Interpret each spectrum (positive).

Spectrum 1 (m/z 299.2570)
abundant [above 33% of base peak]: 69.0705 [C5H9+]	83.0860 [C6H11+]	97.1015 [C7H13+]	95.0859 [C7H11+]	81.0703 [C6H9+]	71.0861 [C5H11+]	99.0807 [C6H11O+]	109.1013 [C8H13+]	57.0706 [C4H9+]	123.1169 [C9H15+]	111.1170 [C8H15+] | less abundant [8-33%]: 85.0652 [C5H9O+]	67.0549 [C5H7+]	71.0497 [C4H7O+]
Interpretation: The ion is C18H35O3+. Confidence 1.00. Elutes at 2045 s.

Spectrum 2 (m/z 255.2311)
abundant [above 33% of base peak]: 69.0704 [C5H9+]	57.0706 [C4H9+]	83.0860 [C6H11+]	97.1014 [C7H13+]	71.0861 [C5H11+]	81.0703 [C6H9+]	135.1167 [C10H15+]	121.1013 [C9H13+]	95.0858 [C7H11+]	85.1017 [C6H13+]	149.1325 | less abundant [8-33%]: 163.1480	107.0857 [C8H11+]	111.1170 [C8H15+]
Interpretation: The ion is C16H31O2+. Class: Fatty Acyls. Confidence 1.00. Elutes at 2204 s.

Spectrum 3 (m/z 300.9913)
abundant [above 33% of base peak]: 300.9917 [C14H9N2S3+ precursor] | less abundant [8-33%]: 165.9777 [C7H4NS2+] | low abundance [below 8%]: 183.9886	166.9823
Interpretation: Likely formula C14H8N2S3 ([M+H]+, ion C14H9N2S3+). Confidence 0.98. Elutes at 1935 s.
Structure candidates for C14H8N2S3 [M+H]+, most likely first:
  2-(1,3-benzothiazol-2-ylsulfanyl)-1,3-benzothiazole, c1ccc2sc(Sc3nc4ccccc4s3)nc2c1: 0.27
  1-isothiocyanato-4-(4-isothiocyanatophenyl)sulfanylbenzene, S=C=Nc1ccc(Sc2ccc(N=C=S)cc2)cc1: 0.06
  something else: 0.67

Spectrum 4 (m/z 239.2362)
abundant [above 33% of base peak]: 57.0706 [C4H9+]	71.0861 [C5H11+]	95.0859 [C7H11+]	85.1016 [C6H13+] | less abundant [8-33%]: 81.0703 [C6H9+]	67.0548 [C5H7+]	83.0860 [C6H11+]	109.1013 [C8H13+]	69.0705 [C5H9+] | low abundance [below 8%]: 97.1016 [C7H13+]	55.0550 [C4H7+]	123.1170 [C9H15+]
Interpretation: The ion is C16H31O+. Class: Fatty Acyls. Confidence 1.00. Elutes at 2606 s.

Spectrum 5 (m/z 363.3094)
abundant [above 33% of base peak]: 89.0601 | less abundant [8-33%]: 57.0706 [C4H9+]	71.0861 [C5H11+]	133.0859	85.1017 [C6H13+] | low abundance [below 8%]: 107.0706 [C4H11O3+]
Interpretation: 3,6,9,12-Tetraoxatetracosan-1-ol, C20H42O5, [M+H]+, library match (level 2). SMILES CCCCCCCCCCCCOCCOCCOCCOCCO Chain, branch and double-bond positions are not determined. Elutes at 2162 s.

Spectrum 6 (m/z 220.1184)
abundant [above 33% of base peak]: 116.0530 [C5H10NS+]	172.1152 [C9H18NS+ (loss of CH4S)]	57.0706 [C4H9+] | less abundant [8-33%]: 59.9909 [CH2NS+]
Interpretation: Likely formula C10H21NS2 ([M+H]+, ion C10H22NS2+). Confidence 1.00. Elutes at 2103 s.
Structure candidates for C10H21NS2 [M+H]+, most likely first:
  methyl N,N-dibutylcarbamodithioate, CCCCN(CCCC)C(=S)SC (in silico): 0.18
  methyl N,N-bis(2-methylpropyl)carbamodithioate, CSC(=S)N(CC(C)C)CC(C)C: 0.13
  something else: 0.69

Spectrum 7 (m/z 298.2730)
abundant [above 33% of base peak]: 57.0706 [C4H9+]	71.0861 [C5H11+]	85.1016 [C6H13+] | less abundant [8-33%]: 95.0859 [C7H11+]	257.2470	83.0859 [C6H11+]	89.0602	103.0756 [C5H11O2+]	69.0705 [C5H9+]	81.0703 [C6H9+]	109.1014 [C8H13+]	97.1015 [C7H13+]	67.0548 [C5H7+]	55.0549 [C4H7+]
Interpretation: The ion is C18H36NO2+. Confidence 1.00. Elutes at 2612 s.

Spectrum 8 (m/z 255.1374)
abundant [above 33% of base peak]: 119.0856 [C9H11+]	177.0907 [C11H13O2+ (loss of C6H6)]	255.1373 [C17H19O2+ precursor] | less abundant [8-33%]: 91.0546 [C7H7+] | low abundance [below 8%]: 120.0889	178.0938
Interpretation: Likely formula C17H18O2 ([M+H]+, ion C17H19O2+). Confidence 0.99. Elutes at 1835 s.

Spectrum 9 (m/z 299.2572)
abundant [above 33% of base peak]: 141.1272 [C9H17O+]	71.0861 [C5H11+]	57.0705 [C4H9+]	81.0703 [C6H9+]	83.0860 [C6H11+]	97.1016 [C7H13+]	69.0705 [C5H9+]	123.1169 [C9H15+]	95.0859 [C7H11+]	109.1013 [C8H13+]	67.0548 [C5H7+] | less abundant [8-33%]: 107.0857 [C8H11+]	111.1169 [C8H15+]	133.1012 [C10H13+]
Interpretation: The ion is C18H35O3+. Class: Fatty Acyls. Confidence 1.00. Elutes at 2105 s.

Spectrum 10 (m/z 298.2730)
abundant [above 33% of base peak]: 57.0705 [C4H9+]	71.0861 [C5H11+]	85.1016 [C6H13+]	257.2467 | less abundant [8-33%]: 95.0859 [C7H11+]	83.0860 [C6H11+]	89.0601	69.0704 [C5H9+]	103.0756 [C5H11O2+]	81.0703 [C6H9+]	109.1013 [C8H13+]	97.1015 [C7H13+]	67.0548 [C5H7+]	123.1168 [C9H15+]
Interpretation: The ion is C18H36NO2+. Confidence 1.00. Elutes at 2645 s.

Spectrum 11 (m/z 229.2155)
abundant [above 33% of base peak]: 57.0705 [C4H9+]	71.0861 [C5H11+]	89.0601	85.1016 [C6H13+]	103.0756 [C5H11O2+] | less abundant [8-33%]: 69.0705 [C5H9+]	83.0859 [C6H11+]	55.0549 [C4H7+]	229.2154 [C14H29O2+ precursor]	117.0911	95.0859 [C7H11+]	81.0703 [C6H9+]	97.1015 [C7H13+] | low abundance [below 8%]: 109.1014
Interpretation: [M+H]+ of C14H28O2. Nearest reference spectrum Myristic acid, CCCCCCCCCCCCCC(=O)O; the fit is partial, so an isomer is as likely. Alternative with the same formula: FA 14:0. (Fatty Acyls). Elutes at 2318 s.

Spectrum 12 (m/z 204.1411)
abundant [above 33% of base peak]: 204.1414 [C10H22NOS+ precursor]	148.0789 [C6H14NOS+ (loss of C4H8)]	149.0232	116.0529 [C5H10NS+ (loss of C5H12O)] | less abundant [8-33%]: 57.0706 [C4H9+]	172.1152 [C9H18NS+ (loss of CH4O)]	59.9909 [CH2NS+] | low abundance [below 8%]: 74.9904 [C2H3OS+]	88.1125 [C5H14N+]	144.1745 [C9H22N+ (loss of COS)]
Interpretation: Likely formula C10H21NOS ([M+H]+, ion C10H22NOS+). Class: Organonitrogen compounds. Confidence 0.99. Elutes at 1924 s.
Structure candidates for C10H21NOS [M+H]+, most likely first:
  O-methyl N,N-dibutylcarbamothioate, CCCCN(CCCC)C(=S)OC: 0.53
  something else: 0.47

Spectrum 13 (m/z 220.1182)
abundant [above 33% of base peak]: 116.0530 [C5H10NS+]	172.1152 [C9H18NS+ (loss of CH4S)]	57.0706 [C4H9+] | less abundant [8-33%]: 59.9909 [CH2NS+]
Interpretation: Likely formula C10H21NS2 ([M+H]+, ion C10H22NS2+). Confidence 1.00. Elutes at 2046 s.
Structure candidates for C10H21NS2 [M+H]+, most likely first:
  methyl N,N-dibutylcarbamodithioate, CCCCN(CCCC)C(=S)SC (in silico): 0.18
  methyl N,N-bis(2-methylpropyl)carbamodithioate, CSC(=S)N(CC(C)C)CC(C)C: 0.13
  something else: 0.69

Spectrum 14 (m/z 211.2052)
abundant [above 33% of base peak]: 57.0706 [C4H9+]	71.0861 [C5H11+]	95.0859 [C7H11+]	85.1016 [C6H13+] | less abundant [8-33%]: 81.0703 [C6H9+]	69.0705 [C5H9+]	67.0548 [C5H7+]	109.1013 [C8H13+] | low abundance [below 8%]: 83.0859 [C6H11+]	55.0549 [C4H7+]	97.1016 [C7H13+]
Interpretation: The ion is C14H27O+. Class: Fatty Acyls. Confidence 1.00. Elutes at 2338 s.

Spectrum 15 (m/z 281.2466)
abundant [above 33% of base peak]: 69.0705 [C5H9+]	83.0860 [C6H11+]	97.1016 [C7H13+]	95.0859 [C7H11+]	81.0704 [C6H9+]	111.1170 [C8H15+]	109.1014 [C8H13+]	245.2260 [C18H29+ (loss of 2 H2O)]	133.1011 [C10H13+] | less abundant [8-33%]: 57.0706 [C4H9+]	147.1167 [C11H15+]	123.1167 [C9H15+]	55.0549 [C4H7+]	161.1322
Interpretation: The ion is C18H33O2+. Class: Fatty Acyls. Confidence 1.00. Elutes at 1823 s.

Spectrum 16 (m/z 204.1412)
abundant [above 33% of base peak]: 204.1414 [C10H22NOS+ precursor]	148.0788 [C6H14NOS+ (loss of C4H8)]	116.0529 [C5H10NS+ (loss of C5H12O)] | less abundant [8-33%]: 57.0705 [C4H9+]	172.1151 [C9H18NS+ (loss of CH4O)]	59.9909 [CH2NS+] | low abundance [below 8%]: 149.0232	88.1125 [C5H14N+]	144.1746 [C9H22N+ (loss of COS)]	74.9904 [C2H3OS+]
Interpretation: Likely formula C10H21NOS ([M+H]+, ion C10H22NOS+). Class: Organonitrogen compounds. Confidence 0.99. Elutes at 1958 s.
Structure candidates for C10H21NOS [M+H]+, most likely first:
  O-methyl N,N-dibutylcarbamothioate, CCCCN(CCCC)C(=S)OC: 0.53
  something else: 0.47

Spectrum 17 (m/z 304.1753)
abundant [above 33% of base peak]: 116.0529 [C5H10NS+]	172.1152 [C9H18NS+]	99.0807 [C6H11O+]	57.0706 [C4H9+] | less abundant [8-33%]: 59.9909 [CH2NS+]
Interpretation: Likely formula C15H29NOS2 ([M+H]+, ion C15H30NOS2+). Confidence 0.92. Elutes at 2053 s.
Structure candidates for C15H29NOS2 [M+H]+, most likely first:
  CCCCN(CCCC)C(=S)SCCC(=O)CCC (in silico): 0.06
  CCCCN(CCCC)C(=S)SC(C)(C)CC(C)=O (in silico): 0.05
  something else: 0.89

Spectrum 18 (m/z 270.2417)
abundant [above 33% of base peak]: 57.0706 [C4H9+]	71.0861 [C5H11+]	85.1016 [C6H13+]	229.2159 [C14H29O2+ (loss of C2H3N)]	69.0705 [C5H9+] | less abundant [8-33%]: 103.0755 [C5H11O2+]	95.0859 [C7H11+]	89.0601	83.0859 [C6H11+]	97.1014 [C7H13+]	109.1012 [C8H13+]	81.0703 [C6H9+]	111.1169 [C8H15+]	55.0549 [C4H7+]
Interpretation: The ion is C16H32NO2+. Confidence 1.00. Elutes at 2337 s.

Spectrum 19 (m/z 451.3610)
abundant [above 33% of base peak]: 89.0601	57.0706 [C4H9+] | less abundant [8-33%]: 133.0858	71.0861 [C5H11+]	85.1017 [C6H13+] | low abundance [below 8%]: 73.0654 [C4H9O+]
Interpretation: The ion is C24H51O7+. Class: Organooxygen compounds. Confidence 1.00. Elutes at 2146 s.

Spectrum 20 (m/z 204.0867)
abundant [above 33% of base peak]: 55.0549 [C4H7+]	204.0873 [C9H18NS2+ precursor]	89.0423 [C4H9S+]	128.1433 [C8H18N+ (loss of CS2)]	72.0813 [C4H10N+] | less abundant [8-33%]: 86.0968 [C5H12N+]	57.0705 [C4H9+]	130.0684 [C6H12NS+ (loss of C3H6S)]	88.0219 [C3H6NS+]	148.0247 [C5H10NS2+ (loss of C4H8)]	118.0685 [C5H12NS+ (loss of C4H6S)] | low abundance [below 8%]: 87.0267 [C4H7S+]	162.0403 [C6H12NS2+ (loss of C3H6)]	114.0372 [C5H8NS+ (loss of C4H10S)]
Interpretation: The ion is C9H18NS2+. Confidence 0.94. Elutes at 2371 s.

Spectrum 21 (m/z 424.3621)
abundant [above 33% of base peak]: 89.0601	133.0859 | less abundant [8-33%]: 57.0706 [C4H9+]	71.0861 [C5H11+]	85.1016 [C6H13+]	308.2943 | low abundance [below 8%]: 129.1022	177.1118	73.0653 [C4H9O+]	353.3522
Interpretation: [M+NH4]+ of C22H46O6: Laureth-5, CCCCCCCCCCCCOCCOCCOCCOCCOCCO, or an isomer much like it. Class: Organooxygen compounds. Confidence 0.93. Elutes at 2155 s.
Structure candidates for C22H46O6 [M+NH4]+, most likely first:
  Laureth-5, CCCCCCCCCCCCOCCOCCOCCOCCOCCO: 0.34
  CCCCCC(C)CCCCCOCCOCCOCCOCCOCCO: 0.07
  CCCCCCCCC(C)CCOCCOCCOCCOCCOCCO: 0.06
  CCCCCCC(C)CCCCOCCOCCOCCOCCOCCO: 0.03
  something else: 0.50

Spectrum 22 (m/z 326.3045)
abundant [above 33% of base peak]: 88.0761 [C4H10NO+] | less abundant [8-33%]: 326.3054 [C20H40NO2+ precursor]	98.9845	57.0706 [C4H9+]	296.2939	71.0861 [C5H11+] | low abundance [below 8%]: 69.0704 [C5H9+]	85.1016 [C6H13+]	95.0859 [C7H11+]	109.1014 [C8H13+]	284.2941	123.1169 [C9H15+]	83.0859 [C6H11+]
Interpretation: The ion is C20H40NO2+. Confidence 1.00. Elutes at 2590 s.

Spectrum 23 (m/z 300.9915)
abundant [above 33% of base peak]: 300.9917 [C14H9N2S3+ precursor] | less abundant [8-33%]: 165.9777 [C7H4NS2+] | low abundance [below 8%]: 183.9881	166.9813	268.0117
Interpretation: Likely formula C14H8N2S3 ([M+H]+, ion C14H9N2S3+). Confidence 0.98. Elutes at 1892 s.
Structure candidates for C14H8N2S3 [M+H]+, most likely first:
  2-(1,3-benzothiazol-2-ylsulfanyl)-1,3-benzothiazole, c1ccc2sc(Sc3nc4ccccc4s3)nc2c1: 0.27
  1-isothiocyanato-4-(4-isothiocyanatophenyl)sulfanylbenzene, S=C=Nc1ccc(Sc2ccc(N=C=S)cc2)cc1: 0.06
  something else: 0.67

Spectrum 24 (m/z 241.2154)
abundant [above 33% of base peak]: 69.0704 [C5H9+]	57.0706 [C4H9+]	83.0860 [C6H11+]	135.1167	71.0861 [C5H11+]	121.1012 [C9H13+]	97.1015 [C7H13+]	81.0703 [C6H9+]	149.1323	205.1947 [C15H25+ (loss of 2 H2O)]	107.0857 [C8H11+]	95.0859 [C7H11+]	85.1016 [C6H13+] | less abundant [8-33%]: 97.0651 [C6H9O+]
Interpretation: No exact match. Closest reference: 16-hydroxypalmitic acid, O=C(O)CCCCCCCCCCCCCCCO ([M+H-H2O]+ 255.2319), shifted by -14.0157 (-CH2). That gives C15H29O2+. Elutes at 2313 s.

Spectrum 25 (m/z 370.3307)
abundant [above 33% of base peak]: 106.0865 [C4H12NO2+]	88.0761 [C4H10NO+] | less abundant [8-33%]: 324.3256	309.2786 [C20H37O2+ (loss of C2H7NO)]	70.0656 [C4H8N+]	325.3286 | low abundance [below 8%]: 166.9859
Interpretation: [M+H]+ of C22H43NO3. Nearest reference: FA 18:1 amide of diethanolamine; the fit is partial. Class: N-acyl amide. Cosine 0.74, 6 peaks. Elutes at 2238 s.

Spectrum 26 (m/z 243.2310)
abundant [above 33% of base peak]: 69.0705 [C5H9+]	123.1169 [C9H15+]	71.0861 [C5H11+]	57.0706 [C4H9+]	95.0859 [C7H11+] | less abundant [8-33%]: 109.1013 [C8H13+]	111.1170 [C8H15+]	81.0703 [C6H9+]	97.1015 [C7H13+]	85.1016 [C6H13+]	83.0859 [C6H11+]	137.1324	99.0808 [C6H11O+]	115.0755 [C6H11O2+]
Interpretation: Likely formula C15H30O2 ([M+H]+, ion C15H31O2+). Confidence 0.73. Elutes at 2251 s.

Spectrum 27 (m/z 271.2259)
abundant [above 33% of base peak]: 69.0705 [C5H9+]	83.0860 [C6H11+]	95.0859 [C7H11+]	81.0703 [C6H9+]	97.1015 [C7H13+]	109.1013 [C8H13+] | less abundant [8-33%]: 133.1011	57.0706 [C4H9+]	55.0549 [C4H7+]	119.0856	123.1169 [C9H15+]	67.0548 [C5H7+]	147.1166	111.1169 [C8H15+]
Interpretation: Level 3: related to FA 16:1, with +O (+15.9949 Da). Likely C16H30O3, observed as [M+H]+. Probably an extra oxygen (hydroxylated or oxidized form); the site is not known. The formula is firmer than the structure. Elutes at 2175 s.

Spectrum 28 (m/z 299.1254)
abundant [above 33% of base peak]: 130.9384 [H4O2PS2+]	187.0009 [C4H12O2PS2+] | less abundant [8-33%]: 57.0705 | low abundance [below 8%]: 153.0132 [C4H10O2PS+]
Interpretation: Likely formula C12H27O2PS2 ([M+H]+, ion C12H28O2PS2+). Confidence 0.94. Elutes at 2423 s.
Structure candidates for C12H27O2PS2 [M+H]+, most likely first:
  1-bis(butylsulfanyl)phosphoryloxybutane, CCCCOP(=O)(SCCCC)SCCCC: 0.08
  CC(C)COP(=O)(SCC(C)C)SCC(C)C: 0.08
  2-bis(butan-2-ylsulfanyl)phosphoryloxybutane, CCC(C)OP(=O)(SC(C)CC)SC(C)CC: 0.03
  something else: 0.81

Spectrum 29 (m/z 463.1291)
abundant [above 33% of base peak]: 299.0611 [C16H13NO3S+•]	225.0425	223.0633 | less abundant [8-33%]: 285.0092	73.0473	281.0503 [C16H11NO2S+•]	91.0577 [C4H11S+]	167.0553	300.0616	149.0446 | low abundance [below 8%]: 355.0690 [C19H10F3N2O2+]	170.0960	227.0220	224.0635
Interpretation: Level 2: C23H25F3N2O5S | [M+H-2H2O]+ | FC(F)(F)Oc1ccc(N2CC(C)N(S(=O)(=O)c3cccc4c3CC(C(=O)O)C4)C(C)C2)cc1 Regioisomers cannot be ruled out by MS2. Elutes at 2195 s.

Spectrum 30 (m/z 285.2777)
abundant [above 33% of base peak]: 69.0704 [C5H9+]	123.1168 [C9H15+]	57.0706 [C4H9+]	83.0860 [C6H11+]	71.0861 [C5H11+]	85.1016 [C6H13+]	111.1169 [C8H15+]	109.1013 [C8H13+]	97.1015 [C7H13+]	172.0755	95.0859 [C7H11+] | less abundant [8-33%]: 81.0703 [C6H9+]	99.0807 [C6H11O+]	137.1323 [C10H17+]
Interpretation: Likely formula C18H36O2 ([M+H]+, ion C18H37O2+). Confidence 0.82. Elutes at 2294 s.

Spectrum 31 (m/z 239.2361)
abundant [above 33% of base peak]: 57.0706 [C4H9+]	71.0861 [C5H11+]	95.0859 [C7H11+]	85.1016 [C6H13+] | less abundant [8-33%]: 81.0703 [C6H9+]	67.0548 [C5H7+]	83.0859 [C6H11+]	109.1013 [C8H13+]	69.0705 [C5H9+]	97.1016 [C7H13+] | low abundance [below 8%]: 55.0549 [C4H7+]	123.1167 [C9H15+]
Interpretation: The ion is C16H31O+. Class: Fatty Acyls. Confidence 1.00. Elutes at 2653 s.

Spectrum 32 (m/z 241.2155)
abundant [above 33% of base peak]: 87.0445 [C4H7O2+]	69.0705 [C5H9+]	57.0706 [C4H9+] | less abundant [8-33%]: 83.0859 [C6H11+]	71.0861 [C5H11+]	97.1015 [C7H13+]	59.0498 [C3H7O+]	111.1170 [C8H15+]	101.0600 [C5H9O2+]	55.0548 [C4H7+]	85.1016 [C6H13+]	95.0860 [C7H11+]	109.1012 [C8H13+]	111.0806 [C7H11O+]
Interpretation: Likely formula C15H28O2 ([M+H]+, ion C15H29O2+). Confidence 0.97. Elutes at 2203 s.

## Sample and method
Source given for the study: environmental samples
Study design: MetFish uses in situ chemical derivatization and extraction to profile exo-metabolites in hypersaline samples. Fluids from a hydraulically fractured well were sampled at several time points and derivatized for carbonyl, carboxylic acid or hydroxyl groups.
Sample metadata: method: carboxylic derivatization
Data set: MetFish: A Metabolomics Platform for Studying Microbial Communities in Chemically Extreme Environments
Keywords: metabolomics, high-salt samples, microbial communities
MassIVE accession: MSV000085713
